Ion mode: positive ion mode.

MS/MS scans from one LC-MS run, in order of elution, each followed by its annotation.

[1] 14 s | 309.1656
81.0336 [17.5%] <C5H5O+>
84.0809 [100.0%] <C5H10N+>
110.0602 [11.4%] <C6H8NO+ loss of C6H17NO6>
112.8958 [29.3%]
128.0708 [68.0%] <C6H10NO2+ loss of C6H15NO5>
130.0865 [43.1%] <C6H12NO2+ loss of C6H13NO5>
147.1130 [12.8%] <C6H15N2O2+ loss of C6H10O5>
148.0605 [9.6%]
212.8519 [9.5%]
225.1234 [54.4%] <C11H17N2O3+ loss of CH8O4>
226.0710 [16.9%]
226.8674 [15.2%]
251.1137 [10.3%]
273.1444 [31.7%] <C12H21N2O5+ loss of 2 H2O>
274.0919 [13.5%]
291.1551 [22.8%] <C12H23N2O6+ loss of H2O>
292.1026 [24.2%]
309.1655 [33.8%] <precursor>
Best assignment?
[M+H]+ of C12H24N2O7. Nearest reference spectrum fructosyl-lysine, NC(CCCCNCC(=O)C(O)C(O)C(O)CO)C(=O)O; the fit is partial, so an isomer is as likely. (Organic acids and derivatives / Carboxylic acids and derivatives)

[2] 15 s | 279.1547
72.0810 [20.1%] <C4H10N+>
81.0336 [17.8%] <C5H5O+ loss of C6H18N2O5>
84.0809 [47.2%] <C5H10N+ loss of C6H13NO6>
97.0285 [11.1%] <C5H5O2+ loss of C6H18N2O4>
112.8958 [11.3%]
118.0864 [22.3%] <C5H12NO2+ loss of C6H11NO4>
128.0708 [32.8%] <C6H10NO2+ loss of C5H13NO4>
130.0865 [35.4%] <C6H12NO2+ loss of C5H11NO4>
180.0657 [13.0%] <C9H10NO3+ loss of C2H13NO3>
196.0972 [14.2%] <C10H14NO3+ loss of CH9NO3>
216.1231 [40.1%] <C10H18NO4+ loss of CH5NO2>
225.1233 [16.9%] <C11H17N2O3+ loss of 3 H2O>
234.1336 [10.0%] <C10H20NO5+ loss of CH3NO>
244.0818 [9.2%]
244.1179 [42.2%] <C11H18NO5+ loss of H2O + NH3>
262.0923 [15.6%]
262.1285 [100.0%] <C11H20NO6+ loss of NH3>
279.1555 [13.3%] <precursor>
Which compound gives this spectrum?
C11H23N2O6+; most likely C11H22N2O6 as [M+H]+. No structure assigned. (p = 0.93)

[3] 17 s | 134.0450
70.0654 [4.6%]
74.0239 [100.0%] <C2H4NO2+ loss of C2H4O2>
75.0272 [2.6%]
87.0263 [3.6%]
87.0998 [4.8%]
88.0393 [69.0%] <C3H6NO2+ loss of CH2O2>
89.0426 [2.6%]
116.0343 [7.9%] <C4H6NO3+ loss of H2O>
116.0707 [3.7%]
134.0450 [6.0%] <precursor>
Annotation?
[M+H]+ of C4H7NO4: Aspartic acid, NC(CC(=O)O)C(=O)O. Class: Carboxylic acids and derivatives. (p = 0.96).
Candidates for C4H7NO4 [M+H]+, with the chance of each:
- Aspartic acid, NC(CC(=O)O)C(=O)O: 0.96
- something else: 0.04

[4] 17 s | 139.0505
93.0447 [7.9%] <C5H5N2+ loss of CH2O2>
95.0604 [15.2%] <C5H7N2+ loss of CO2>
97.0397 [1.5%] <C4H5N2O+ loss of C2H2O>
121.0398 [70.7%] <C6H5N2O+ loss of H2O>
122.0431 [5.1%]
123.0554 [5.2%]
139.0505 [100.0%] <precursor>
Which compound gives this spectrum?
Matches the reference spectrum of Urocanic acid. Formula C6H6N2O2, ion [M+H]+, structure C(=O)(O)C=Cc1c[nH]cn1. Compound class: Organoheterocyclic compounds / Azoles.

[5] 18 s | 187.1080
70.0654 [15.9%] <C4H8N+ loss of C4H7NO3>
72.0810 [17.4%] <C4H10N+ loss of C4H5NO3>
84.0444 [5.8%] <C4H6NO+ loss of C4H9NO2>
84.0808 [9.3%] <C5H10N+ loss of C3H5NO3>
99.0552 [6.1%] <C4H7N2O+ loss of C4H8O2>
114.0551 [3.3%]
115.0503 [40.9%] <C4H7N2O2+ loss of C4H8O>
116.0706 [100.0%] <C5H10NO2+ loss of C3H5NO>
117.0739 [5.9%]
126.0915 [3.3%]
128.0707 [8.9%] <C6H10NO2+ loss of C2H5NO>
130.0501 [3.1%]
130.0864 [7.0%] <C6H12NO2+ loss of C2H3NO>
142.0500 [4.1%] <C6H8NO3+ loss of C2H7N>
142.0864 [4.2%] <C7H12NO2+ loss of CH3NO>
144.0769 [14.2%]
170.0560 [3.6%]
187.1079 [11.3%] <precursor>
What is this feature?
C8H15N2O3+; most likely C8H14N2O3 as [M+H]+. No structure assigned. Class: Carboxylic acids and derivatives. (p = 0.97).
Candidates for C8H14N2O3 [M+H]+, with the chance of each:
- Alanyl-proline, CC(N)C(=O)N1CCCC1C(=O)O: 0.47
- 1-[2-(methylamino)acetyl]pyrrolidine-2-carboxylic acid, CNCC(=O)N1CCCC1C(=O)O: 0.04
- something else: 0.49

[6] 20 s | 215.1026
70.0654 [18.2%] <C4H8N+ loss of C5H7NO4>
72.0810 [15.9%] <C4H10N+ loss of C5H5NO4>
74.0602 [32.1%] <C3H8NO+ loss of C6H7NO3>
84.0808 [16.1%] <C5H10N+ loss of C4H5NO4>
107.0604 [9.8%] <C6H7N2+ loss of C3H8O4>
116.0707 [83.1%] <C5H10NO2+ loss of C4H5NO2>
129.1024 [11.3%] <C6H13N2O+ loss of C3H2O3>
133.0762 [32.7%] <C8H9N2+ loss of CH6O4>
137.0712 [38.9%] <C7H9N2O+ loss of C2H6O3>
149.0710 [7.9%] <C8H9N2O+ loss of CH6O3>
151.0866 [13.8%] <C8H11N2O+ loss of CH2O2 + H2O>
152.0706 [10.2%] <C8H10NO2+ loss of CH5NO2>
161.0708 [39.6%] <C9H9N2O+ loss of 3 H2O>
179.0816 [75.3%] <C9H11N2O2+ loss of 2 H2O>
180.0849 [7.8%]
197.0924 [73.0%] <C9H13N2O3+ loss of H2O>
198.0958 [7.9%]
215.1025 [100.0%] <precursor>
What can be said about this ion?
C9H15N2O4+; most likely C9H14N2O4 as [M+H]+. No structure assigned. (p = 0.98)

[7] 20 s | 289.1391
70.0654 [7.1%] <C4H8N+>
72.0810 [11.2%] <C4H10N+>
84.0808 [17.7%] <C5H10N+>
86.0965 [3.9%] <C5H12N+>
129.1024 [9.3%] <C6H13N2O+ loss of C6H8O5>
130.0865 [7.0%] <C6H12NO2+ loss of C6H9NO4>
143.1181 [3.9%] <C7H15N2O+ loss of C5H6O5>
163.0865 [4.2%] <C9H11N2O+ loss of C3H10O5>
173.1286 [9.5%] <C8H17N2O2+ loss of C4H4O4>
175.0867 [14.4%] <C10H11N2O+ loss of C2H10O5>
175.1191 [4.1%]
189.1024 [8.0%] <C11H13N2O+ loss of CH8O5>
193.0975 [5.0%] <C10H13N2O2+ loss of C2H8O4>
217.0971 [14.4%] <C12H13N2O2+ loss of H8O4>
235.1076 [8.5%] <C12H15N2O3+ loss of 3 H2O>
253.1181 [9.9%] <C12H17N2O4+ loss of 2 H2O>
271.1287 [24.1%] <C12H19N2O5+ loss of H2O>
289.1392 [100.0%] <precursor>
Best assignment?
C12H21N2O6+; most likely C12H20N2O6 as [M+H]+. No structure assigned. Class: Diazines. (p = 0.98).
Candidates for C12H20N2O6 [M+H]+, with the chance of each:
- 4-[6-(2,3,4-trihydroxybutyl)pyrazin-2-yl]butane-1,2,3-triol, OCC(O)C(O)Cc1cncc(CC(O)C(O)CO)n1: 0.09
- 4-[5-(2,3,4-trihydroxybutyl)pyrazin-2-yl]butane-1,2,3-triol, OCC(O)C(O)Cc1cnc(CC(O)C(O)CO)cn1 (in silico): 0.08
- 1-[5-(3,4-dihydroxybutyl)pyrazin-2-yl]butane-1,2,3,4-tetrol, OCC(O)CCc1cnc(C(O)C(O)C(O)CO)cn1: 0.04
- something else: 0.79

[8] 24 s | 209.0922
70.0654 [4.4%] <C4H8N+ loss of C6H5NO3>
71.0494 [20.4%] <C4H7O+ loss of C6H6N2O2>
84.0808 [4.5%] <C5H10N+ loss of C5H3NO3>
86.0964 [21.6%]
87.0441 [10.8%] <C4H7O2+ loss of C6H6N2O>
121.0397 [4.4%] <C6H5N2O+ loss of C4H8O2>
123.0918 [6.6%] <C7H11N2+ loss of C3H2O3>
132.1021 [13.7%]
139.0504 [24.5%] <C6H7N2O2+ loss of C4H6O>
149.0598 [3.3%] <C9H9O2+ loss of CH4N2O>
150.0549 [3.5%] <C8H8NO2+ loss of C2H5NO>
152.0706 [3.1%] <C8H10NO2+ loss of C2H3NO>
177.0547 [2.9%]
191.0817 [7.3%] <C10H11N2O2+ loss of H2O>
192.0656 [3.3%] <C10H10NO3+ loss of NH3>
192.1384 [5.1%]
193.0975 [9.3%]
209.0921 [100.0%] <precursor>
Identity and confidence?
C10H13N2O3+; most likely C10H12N2O3 as [M+H]+. No structure assigned. (p = 0.88).
Candidates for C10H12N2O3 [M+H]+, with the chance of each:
- 2-(butanoylamino)pyridine-3-carboxylic acid, CCCC(=O)Nc1ncccc1C(=O)O: 0.18
- O=C(C=Cc1c[nH]cn1)OCC=CCO (in silico): 0.03
- something else: 0.79

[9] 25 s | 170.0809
72.0810 [29.4%] <C4H10N+ loss of C4H2O3>
84.0445 [100.0%] <C4H6NO+ loss of C4H6O2>
84.0808 [26.7%] <C5H10N+ loss of C3H2O3>
86.0965 [42.4%] <C5H12N+ loss of C3O3>
87.0441 [34.0%] <C4H7O2+ loss of C4H5NO>
95.0491 [31.7%] <C6H7O+ loss of C2H5NO2>
100.1121 [60.2%]
109.0649 [40.4%] <C7H9O+ loss of CH3NO2>
110.0601 [34.7%] <C6H8NO+ loss of C2H4O2>
111.0805 [21.9%] <C7H11O+ loss of CHNO2>
124.0759 [85.4%] <C7H10NO+ loss of CH2O2>
125.0599 [21.5%] <C7H9O2+ loss of CH3NO>
126.0551 [56.7%] <C6H8NO2+ loss of C2H4O>
130.0502 [34.9%] <C5H8NO3+ loss of C3H4>
151.0867 [32.8%]
152.0707 [44.1%] <C8H10NO2+ loss of H2O>
153.0659 [67.8%]
170.0812 [98.3%] <precursor>
What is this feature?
Ion formula C8H12NO3+; adduct and structure open. (p = 0.99)

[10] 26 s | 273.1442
70.0654 [18.2%] <C4H8N+>
72.0810 [9.6%] <C4H10N+>
84.0444 [9.5%] <C4H6NO+ loss of C8H15NO4>
84.0808 [24.4%] <C5H10N+ loss of C7H11NO5>
86.0965 [8.1%] <C5H12N+ loss of C7H9NO5>
97.0285 [8.2%] <C5H5O2+ loss of C7H16N2O3>
112.0758 [8.4%] <C6H10NO+ loss of C6H11NO4>
116.0707 [11.1%] <C5H10NO2+ loss of C7H11NO3>
128.0708 [24.6%] <C6H10NO2+ loss of C6H11NO3>
130.0501 [16.3%] <C5H8NO3+ loss of C7H13NO2>
130.0865 [14.0%] <C6H12NO2+ loss of C6H9NO3>
159.0277 [14.7%]
177.1024 [10.3%] <C10H13N2O+ loss of C2H8O4>
219.1128 [20.2%] <C12H15N2O2+ loss of 3 H2O>
237.1231 [16.2%] <C12H17N2O3+ loss of 2 H2O>
255.1337 [38.4%] <C12H19N2O4+ loss of H2O>
256.0813 [8.4%]
273.1442 [100.0%] <precursor>
Identity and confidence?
C12H21N2O5+; most likely C12H20N2O5 as [M+H]+. No structure assigned. Class: Diazines. (p = 0.94).
Candidates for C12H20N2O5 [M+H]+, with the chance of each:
- 4-[5-(3,4-dihydroxybutyl)pyrazin-2-yl]butane-1,2,3-triol, OCC(O)CCc1cnc(CC(O)C(O)CO)cn1: 0.06
- 1-[6-(4-hydroxybutyl)pyrazin-2-yl]butane-1,2,3,4-tetrol, OCCCCc1cncc(C(O)C(O)C(O)CO)n1: 0.05
- something else: 0.89

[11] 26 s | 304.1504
70.0654 [6.0%] <C4H8N+>
72.0810 [21.0%] <C4H10N+>
75.0555 [17.6%] <C2H7N2O+>
84.0445 [5.4%] <C4H6NO+>
84.0809 [15.7%] <C5H10N+>
86.0965 [43.7%] <C5H12N+>
110.0714 [15.4%] <C5H8N3+ loss of C7H14O6>
118.0863 [15.5%] <C5H12NO2+ loss of C7H10N2O4>
130.0865 [6.6%] <C6H12NO2+ loss of C6H10N2O4>
141.0662 [15.5%] <C6H9N2O2+ loss of C6H13NO4>
143.1181 [100.0%] <C7H15N2O+ loss of C5H7NO5>
144.1213 [9.4%]
156.0767 [6.7%] <C6H10N3O2+ loss of C6H12O4>
158.1175 [6.7%] <C8H16NO2+ loss of C4H6N2O4>
159.0764 [37.8%] <C6H11N2O3+ loss of C6H11NO3>
171.1128 [15.5%] <C8H15N2O2+ loss of C4H7NO4>
173.1287 [10.0%] <C8H17N2O2+ loss of C4H5NO4>
187.0717 [13.6%] <C7H11N2O4+ loss of C5H11NO2>
What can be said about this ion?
C12H22N3O6+; most likely C12H21N3O6 as [M+H]+. No structure assigned. (p = 0.98).
Candidates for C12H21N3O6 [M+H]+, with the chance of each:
- Gly-Ile-Asp, CCC(C)C(NC(=O)CN)C(=O)NC(CC(=O)O)C(=O)O: 0.09
- Gly-Leu-Asp, CC(C)CC(NC(=O)CN)C(=O)NC(CC(=O)O)C(=O)O: 0.04
- something else: 0.87

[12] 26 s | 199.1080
70.0654 [51.3%] <C4H8N+ loss of C5H7NO3>
72.0810 [31.5%] <C4H10N+ loss of C5H5NO3>
84.0809 [20.1%] <C5H10N+ loss of C4H5NO3>
85.0285 [17.2%] <C4H5O2+ loss of C5H10N2O>
86.0965 [76.0%] <C5H12N+ loss of C4H3NO3>
87.0441 [27.8%] <C4H7O2+ loss of C5H8N2O>
110.0713 [14.1%]
125.0711 [25.9%] <C6H9N2O+ loss of C3H6O2>
128.0708 [13.9%] <C6H10NO2+ loss of C3H5NO>
130.0865 [18.3%] <C6H12NO2+ loss of C3H3NO>
131.0705 [22.6%] <C6H11O3+ loss of C3H4N2>
153.1023 [66.8%] <C8H13N2O+ loss of CH2O2>
163.0865 [69.3%] <C9H11N2O+ loss of 2 H2O>
171.0878 [25.0%]
181.0973 [94.5%] <C9H13N2O2+ loss of H2O>
181.1336 [31.7%]
182.0816 [18.6%] <C9H12NO3+ loss of NH3>
199.1080 [100.0%] <precursor>
Annotation?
Ion formula C9H15N2O3+; adduct and structure open. (p = 0.99)

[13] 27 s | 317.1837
70.0654 [16.3%] <C4H8N+>
72.0810 [100.0%] <C4H10N+>
84.0445 [18.6%] <C4H6NO+>
84.0809 [37.4%] <C5H10N+>
86.0965 [90.9%] <C5H12N+>
116.0707 [11.9%] <C5H10NO2+>
118.0863 [21.2%] <C5H12NO2+ loss of C8H13N3O3>
121.0649 [24.1%] <C8H9O+ loss of C5H16N4O4>
129.1024 [14.5%] <C6H13N2O+ loss of C7H12N2O4>
130.0501 [48.6%] <C5H8NO3+ loss of C8H17N3O2>
130.0865 [14.0%] <C6H12NO2+ loss of C7H13N3O3>
142.0864 [13.1%] <C7H12NO2+ loss of C6H13N3O3>
143.1181 [29.6%] <C7H15N2O+ loss of C6H10N2O4>
144.1021 [26.5%] <C7H14NO2+ loss of C6H11N3O3>
147.0766 [54.9%] <C5H11N2O3+ loss of C8H14N2O2>
157.1336 [21.4%] <C8H17N2O+ loss of C5H8N2O4>
171.1492 [46.3%] <C9H19N2O+ loss of C4H6N2O4>
199.1444 [19.1%] <C10H19N2O2+ loss of C3H6N2O3>
What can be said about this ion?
C13H25N4O5+; most likely C13H24N4O5 as [M+H]+. No structure assigned. (p = 0.95)

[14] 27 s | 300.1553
70.0654 [100.0%] <C4H8N+>
72.0810 [35.4%] <C4H10N+>
84.0445 [23.9%] <C4H6NO+>
84.0809 [77.5%] <C5H10N+>
86.0965 [38.7%] <C5H12N+>
87.0553 [13.4%] <C3H7N2O+>
102.0550 [22.3%] <C4H8NO2+ loss of C9H14N2O3>
111.0440 [19.7%] <C6H7O2+ loss of C7H15N3O3>
112.0869 [18.2%] <C5H10N3+ loss of C8H12O5>
115.0503 [14.3%] <C4H7N2O2+ loss of C9H15NO3>
116.0707 [74.8%] <C5H10NO2+ loss of C8H12N2O3>
129.1024 [17.6%] <C6H13N2O+ loss of C7H9NO4>
130.0865 [28.3%] <C6H12NO2+ loss of C7H10N2O3>
141.0662 [18.2%] <C6H9N2O2+ loss of C7H13NO3>
157.0972 [14.0%] <C7H13N2O2+ loss of C6H9NO3>
158.0924 [79.5%] <C6H12N3O2+ loss of C7H10O3>
169.0357 [30.0%]
199.1084 [15.6%] <C9H15N2O3+ loss of C4H7NO2>
What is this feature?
Best ion formula, uncertain: C13H22N3O5+. Class: Carboxylic acids and derivatives. (p = 0.61).
Candidates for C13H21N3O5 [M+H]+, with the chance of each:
- Ser-Pro-Pro, NC(CO)C(=O)N1CCCC1C(=O)N1CCCC1C(=O)O: 0.07
- Pro-Ser-Pro, O=C(NC(CO)C(=O)N1CCCC1C(=O)O)C1CCCN1: 0.06
- something else: 0.87

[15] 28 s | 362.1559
72.0810 [36.9%] <C4H10N+>
74.0603 [17.9%] <C3H8NO+>
84.0445 [29.4%] <C4H6NO+>
86.0965 [100.0%] <C5H12N+>
88.0393 [18.2%] <C3H6NO2+>
102.0550 [35.8%] <C4H8NO2+>
118.0863 [24.4%] <C5H12NO2+>
120.0657 [55.6%] <C4H10NO3+>
129.0660 [16.8%] <C5H9N2O2+>
141.1025 [14.7%] <C7H13N2O+>
181.0609 [18.5%] <C8H9N2O3+ loss of C6H15NO5>
183.1131 [16.0%] <C9H15N2O2+ loss of C5H9NO6>
187.1443 [22.5%] <C9H19N2O2+ loss of C5H5NO6>
197.1289 [31.1%] <C10H17N2O2+ loss of C4H7NO6>
200.1398 [23.3%] <C9H18N3O2+ loss of C5H6O6>
201.1237 [98.0%] <C9H17N2O3+ loss of C5H7NO5>
215.1390 [50.0%] <C10H19N2O3+ loss of C4H5NO5>
217.0819 [22.0%] <C8H13N2O5+ loss of C6H11NO3>
What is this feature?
C14H24N3O8+; most likely C14H23N3O8 as [M+H]+. No structure assigned. (p = 0.99)

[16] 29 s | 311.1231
70.0653 [8.3%]
84.0444 [49.3%] <C4H6NO+>
84.0808 [10.2%] <C5H10N+>
102.0550 [11.4%] <C4H8NO2+>
120.0809 [30.5%] <C8H10N+ loss of C6H9NO6>
132.0810 [12.9%]
136.0759 [100.0%] <C8H10NO+ loss of C6H9NO5>
137.0792 [9.1%]
165.0546 [36.8%] <C9H9O3+ loss of C5H10N2O3>
166.0863 [20.8%] <C9H12NO2+ loss of C5H7NO4>
182.0814 [80.3%] <C9H12NO3+ loss of C5H7NO3>
183.0848 [8.1%]
202.0866 [8.2%] <C12H12NO2+ loss of C2H7NO4>
247.1075 [67.8%] <C13H15N2O3+ loss of CH2O2 + H2O>
248.1112 [9.1%]
264.1228 [12.3%]
292.1172 [15.2%]
293.1124 [47.9%] <C14H17N2O5+ loss of H2O>
Identity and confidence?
Tentative: alpha-Glutamyl-Tyrosine (C14H18N2O6, [M+H]+), NC(CCC(=O)O)C(=O)NC(Cc1ccc(O)cc1)C(=O)O, or a close isomer. Class: Carboxylic acids and derivatives.

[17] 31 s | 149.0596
56.0499 [6.6%]
79.0544 [38.2%] <C6H7+ loss of C3H2O2>
80.0577 [2.7%]
84.0445 [77.8%]
85.0478 [7.6%]
93.0699 [7.1%] <C7H9+ loss of C2O2>
102.0550 [25.9%]
103.0542 [100.0%] <C8H7+ loss of CH2O2>
104.0528 [5.2%]
104.0575 [8.7%]
107.0492 [52.5%] <C7H7O+ loss of C2H2O>
108.0525 [4.3%]
121.0649 [4.6%] <C8H9O+ loss of CO>
128.0194 [2.7%]
130.0501 [21.0%]
131.0493 [10.4%] <C9H7O+ loss of H2O>
133.0320 [3.6%]
149.0597 [5.0%] <precursor>
Annotation?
C9H9O2+; most likely C9H8O2 as [M+H]+. No structure assigned. (p = 0.99)

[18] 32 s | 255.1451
70.0654 [14.3%] <C4H8N+ loss of C7H11N3O3>
84.0809 [9.3%] <C5H10N+ loss of C6H9N3O3>
85.0649 [4.7%] <C5H9O+ loss of C6H10N4O2>
125.0711 [4.2%] <C6H9N2O+ loss of C5H10N2O2>
126.0551 [12.3%] <C6H8NO2+ loss of C5H11N3O>
142.0482 [4.3%]
167.0860 [4.0%]
167.1181 [5.9%] <C9H15N2O+ loss of C2H4N2O2>
192.0659 [4.8%]
195.1132 [85.9%] <C10H15N2O2+ loss of CH4N2O>
196.1167 [9.2%]
210.1127 [7.8%]
237.1233 [7.9%]
238.0711 [6.2%]
238.1185 [100.0%] <C11H16N3O3+ loss of NH3>
239.1033 [4.9%]
239.1222 [13.0%]
255.1451 [4.1%] <precursor>
What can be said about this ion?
Ion formula C11H19N4O3+; adduct and structure open. (p = 0.96)

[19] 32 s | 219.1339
60.0448 [100.0%] <C2H6NO+ loss of C7H13NO3>
61.0481 [2.3%]
86.0965 [74.2%] <C5H12N+ loss of C4H7NO4>
87.0553 [8.4%] <C3H7N2O+ loss of C6H12O3>
87.0998 [4.3%]
88.0393 [4.3%]
105.0659 [2.3%] <C3H9N2O2+ loss of C6H10O2>
128.1072 [6.6%] <C7H14NO+ loss of C2H5NO3>
132.1021 [85.3%] <C6H14NO2+ loss of C3H5NO2>
133.1054 [5.8%]
144.1020 [3.1%] <C7H14NO2+ loss of C2H5NO2>
173.1286 [67.9%] <C8H17N2O2+ loss of CH2O2>
174.1320 [6.7%]
175.0867 [3.0%]
201.1237 [7.4%] <C9H17N2O3+ loss of H2O>
219.1338 [17.3%] <precursor>
Best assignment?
C9H18N2O4, seen as [M+H]+. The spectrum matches Serylleucine, CC(C)CC(NC(=O)C(N)CO)C(=O)O (MSI level 2). The isomer Ser-Ile (CCC(C)C(NC(=O)C(N)CO)C(=O)O) fits about as well. Compound class: Organic acids and derivatives > Carboxylic acids and derivatives.

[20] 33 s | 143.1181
69.0702 [18.1%] <C5H9+ loss of C2H6N2O>
75.0555 [19.2%] <C2H7N2O+ loss of C5H8>
84.0445 [12.6%] <C4H6NO+ loss of C3H9N>
84.9598 [17.1%]
85.0648 [6.3%] <C5H9O+ loss of C2H6N2>
86.0965 [100.0%] <C5H12N+ loss of C2H3NO>
87.0998 [6.4%]
88.0393 [6.8%]
97.0648 [11.4%] <C6H9O+ loss of CH6N2>
98.0601 [12.7%] <C5H8NO+ loss of C2H7N>
98.0964 [9.2%] <C6H12N+ loss of CH3NO>
99.0441 [9.2%]
100.0757 [8.6%] <C5H10NO+ loss of C2H5N>
100.1121 [7.1%] <C6H14N+ loss of HNCO>
114.1153 [5.6%]
125.0600 [5.6%]
126.0915 [31.4%] <C7H12NO+ loss of NH3>
143.1182 [6.7%] <precursor>
Which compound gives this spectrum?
Ion formula C7H15N2O+; adduct and structure open. Possibly formed in the source. (p = 0.94)

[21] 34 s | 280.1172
72.0810 [42.3%] <C4H10N+>
74.0603 [16.6%] <C3H8NO+>
84.0809 [21.3%] <C5H10N+ loss of C9H8O5>
91.0543 [20.1%] <C7H7+ loss of C7H11NO5>
120.0810 [100.0%] <C8H10N+ loss of C6H8O5>
123.0792 [33.8%]
130.0654 [17.3%] <C9H8N+ loss of C5H10O5>
131.0579 [24.6%]
132.0811 [25.3%] <C9H10N+ loss of C5H8O5>
156.0809 [18.5%] <C11H10N+ loss of C3H8O5>
166.0863 [15.0%] <C9H12NO2+ loss of C5H6O3>
198.0917 [17.8%] <C13H12NO+ loss of CH6O4>
215.1390 [31.6%]
216.1022 [18.6%] <C13H14NO2+ loss of CH2O2 + H2O>
234.1124 [84.5%] <C13H16NO3+ loss of CH2O2>
262.1072 [71.2%] <C14H16NO4+ loss of H2O>
264.1343 [18.4%]
280.1175 [45.1%] <precursor>
What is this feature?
Ion formula C14H18NO5+; adduct and structure open. Class: Carboxylic acids and derivatives. (p = 0.99)

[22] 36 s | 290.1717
60.0448 [8.4%] <C2H6NO+>
70.0654 [29.0%] <C4H8N+>
72.0810 [10.9%] <C4H10N+>
74.0603 [11.1%] <C3H8NO+>
84.0809 [24.5%] <C5H10N+>
86.0965 [86.3%] <C5H12N+>
87.0554 [9.7%] <C3H7N2O+>
116.0707 [17.3%] <C5H10NO2+ loss of C7H14N2O3>
120.0657 [26.0%] <C4H10NO3+ loss of C8H14N2O2>
130.0866 [10.3%] <C6H12NO2+ loss of C6H12N2O3>
143.1181 [100.0%] <C7H15N2O+ loss of C5H9NO4>
171.1129 [15.9%] <C8H15N2O2+ loss of C4H9NO3>
173.1287 [77.6%] <C8H17N2O2+ loss of C4H7NO3>
180.0653 [10.9%] <C9H10NO3+ loss of C3H14N2O2>
201.1237 [17.9%] <C9H17N2O3+ loss of C3H7NO2>
215.1390 [9.3%] <C10H19N2O3+ loss of C2H5NO2>
226.0711 [21.7%]
272.1605 [14.8%] <C12H22N3O4+ loss of H2O>
What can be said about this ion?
C12H24N3O5+; most likely C12H23N3O5 as [M+H]+. No structure assigned. Class: Carboxylic acids and derivatives. (p = 0.94).
Candidates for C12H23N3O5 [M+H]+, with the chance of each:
- Leu-Ser-Ala, CC(C)CC(N)C(=O)NC(CO)C(=O)NC(C)C(=O)O: 0.08
- Ser-Leu-Ala, CC(C)CC(NC(=O)C(N)CO)C(=O)NC(C)C(=O)O: 0.07
- Gly-Leu-Thr, CC(C)CC(NC(=O)CN)C(=O)NC(C(=O)O)C(C)O: 0.06
- something else: 0.79

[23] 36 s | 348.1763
74.0603 [4.5%] <C3H8NO+>
86.0965 [40.7%] <C5H12N+>
88.0393 [4.5%] <C3H6NO2+>
102.0550 [3.7%]
120.0656 [12.0%] <C4H10NO3+>
138.0917 [3.8%]
141.1025 [7.0%] <C7H13N2O+>
156.1020 [5.8%] <C8H14NO2+ loss of C6H12N2O5>
173.1288 [3.1%]
183.1131 [8.0%] <C9H15N2O2+ loss of C5H11NO5>
184.0971 [3.9%]
186.1129 [3.5%]
201.1237 [100.0%] <C9H17N2O3+ loss of C5H9NO4>
202.1272 [11.3%]
215.1390 [3.1%]
229.1182 [12.4%] <C10H17N2O4+ loss of C4H9NO3>
295.1653 [4.0%]
330.1657 [6.9%] <C14H24N3O6+ loss of H2O>
What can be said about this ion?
C14H26N3O7+; most likely C14H25N3O7 as [M+H]+. No structure assigned. Class: Polypeptides. (p = 0.99).
Candidates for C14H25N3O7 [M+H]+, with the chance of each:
- Asp-Leu-Thr, CC(C)CC(NC(=O)C(N)CC(=O)O)C(=O)NC(C(=O)O)C(C)O: 0.13
- Asp-Ile-Thr, CCC(C)C(NC(=O)C(N)CC(=O)O)C(=O)NC(C(=O)O)C(C)O: 0.07
- something else: 0.80

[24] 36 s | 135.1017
59.0496 [100.0%] <C3H7O+ loss of C3H8O2>
60.0529 [3.7%]
74.0239 [15.1%]
88.0393 [11.1%]
91.0542 [9.1%]
119.0494 [2.3%]
Best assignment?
C6H15O3+; most likely C6H14O3 as [M+H]+. No structure assigned. Class: Organooxygen compounds. (p = 0.97)

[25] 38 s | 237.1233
70.0654 [2.3%] <C4H8N+ loss of C8H9NO3>
84.0808 [4.4%] <C5H10N+ loss of C7H7NO3>
87.0439 [2.2%]
120.0809 [100.0%] <C8H10N+ loss of C4H7NO3>
121.0842 [7.1%]
132.0809 [15.1%]
146.0602 [2.6%]
149.1074 [2.2%]
174.0550 [2.9%]
174.0914 [4.0%]
178.0864 [7.9%]
192.0656 [3.0%]
192.1021 [16.6%]
237.1232 [9.5%] <precursor>
Annotation?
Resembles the [M+H]+ spectrum of Phenylalanylvaline (CC(C)C(NC(=O)C(N)Cc1ccccc1)C(=O)O, m/z 265.1547); the precursor differs by -C2H4. Ion C12H17N2O3+, neutral C12H16N2O3. The link is tentative.

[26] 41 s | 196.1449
84.0445 [6.0%] <C4H6NO+ loss of C6H12N2>
85.0284 [10.3%]
95.0604 [100.0%] <C5H7N2+ loss of C5H11NO>
96.0637 [6.0%]
112.0870 [56.0%] <C5H10N3+ loss of C5H8O>
136.0760 [22.3%] <C8H10NO+ loss of C2H8N2>
137.0601 [12.3%]
145.0499 [5.2%]
150.0916 [5.4%] <C9H12NO+ loss of CH6N2>
151.1230 [7.0%] <C9H15N2+ loss of CH3NO>
152.0709 [5.8%]
154.9417 [5.6%]
172.9524 [11.9%]
178.0866 [5.7%]
178.1340 [16.1%] <C10H16N3+ loss of H2O>
179.0704 [6.3%]
179.1181 [38.5%] <C10H15N2O+ loss of NH3>
196.1448 [51.1%] <precursor>
Annotation?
C10H18N3O+; most likely C10H17N3O as [M+H]+. No structure assigned. Class: Fatty Acyls. (p = 0.97)

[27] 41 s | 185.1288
86.0965 [2.4%]
98.0601 [6.6%] <C5H8NO+ loss of C4H9NO>
100.0757 [7.3%] <C5H10NO+ loss of C4H7NO>
125.1075 [27.6%] <C7H13N2+ loss of C2H4O2>
126.0915 [100.0%] <C7H12NO+ loss of C2H5NO>
127.0948 [8.1%]
140.0708 [2.6%]
143.1181 [13.8%] <C7H15N2O+ loss of C2H2O>
185.1287 [22.6%] <precursor>
Which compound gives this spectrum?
Ion formula C9H17N2O2+; adduct and structure open. (p = 1.00)

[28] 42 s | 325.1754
70.0654 [14.7%] <C4H8N+>
84.0809 [42.4%] <C5H10N+>
86.0965 [7.8%] <C5H12N+>
88.0757 [4.8%] <C4H10NO+>
97.0284 [5.0%] <C5H5O2+>
108.0444 [8.5%] <C6H6NO+>
116.0707 [6.0%] <C5H10NO2+>
126.0552 [14.3%] <C6H8NO2+ loss of C10H17NO3>
130.0865 [39.4%] <C6H12NO2+ loss of C10H13NO3>
131.0900 [3.1%]
154.1226 [3.1%] <C9H16NO+ loss of C7H9NO4>
180.1019 [9.5%] <C10H14NO2+ loss of C6H11NO3>
183.1495 [3.1%] <C10H19N2O+ loss of C6H6O4>
200.1283 [7.1%] <C10H18NO3+ loss of C6H7NO2>
211.1443 [3.2%] <C11H19N2O2+ loss of C5H6O3>
213.1237 [9.6%] <C10H17N2O3+ loss of C6H8O2>
307.1652 [6.6%] <C16H23N2O4+ loss of H2O>
325.1756 [100.0%] <precursor>
What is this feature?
Best ion formula, uncertain: C16H25N2O5+. (p = 0.86)

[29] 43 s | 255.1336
70.0655 [10.9%] <C4H8N+ loss of C8H11NO4>
84.0445 [14.0%] <C4H6NO+ loss of C8H13NO3>
84.0809 [31.2%] <C5H10N+ loss of C7H9NO4>
87.0440 [6.7%] <C4H7O2+ loss of C8H12N2O2>
126.0552 [6.7%] <C6H8NO2+ loss of C6H11NO2>
127.0392 [100.0%] <C6H7O3+ loss of C6H12N2O>
130.0501 [39.0%] <C5H8NO3+ loss of C7H11NO>
130.0866 [11.1%] <C6H12NO2+ loss of C6H7NO2>
146.0600 [7.6%] <C9H8NO+ loss of C3H11NO3>
148.1122 [7.3%] <C10H14N+ loss of C2H5NO4>
167.0856 [16.4%]
191.1181 [25.2%] <C11H15N2O+ loss of CH2O2 + H2O>
192.0657 [7.2%] <C10H10NO3+ loss of C2H9NO>
195.1133 [28.4%] <C10H15N2O2+ loss of C2H4O2>
196.1167 [6.6%]
227.1391 [23.2%] <C11H19N2O3+ loss of CO>
237.1233 [6.1%] <C12H17N2O3+ loss of H2O>
255.1332 [36.7%] <precursor>
Which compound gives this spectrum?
Ion formula C12H19N2O4+; adduct and structure open. Class: Carboxylic acids and derivatives. (p = 0.96)
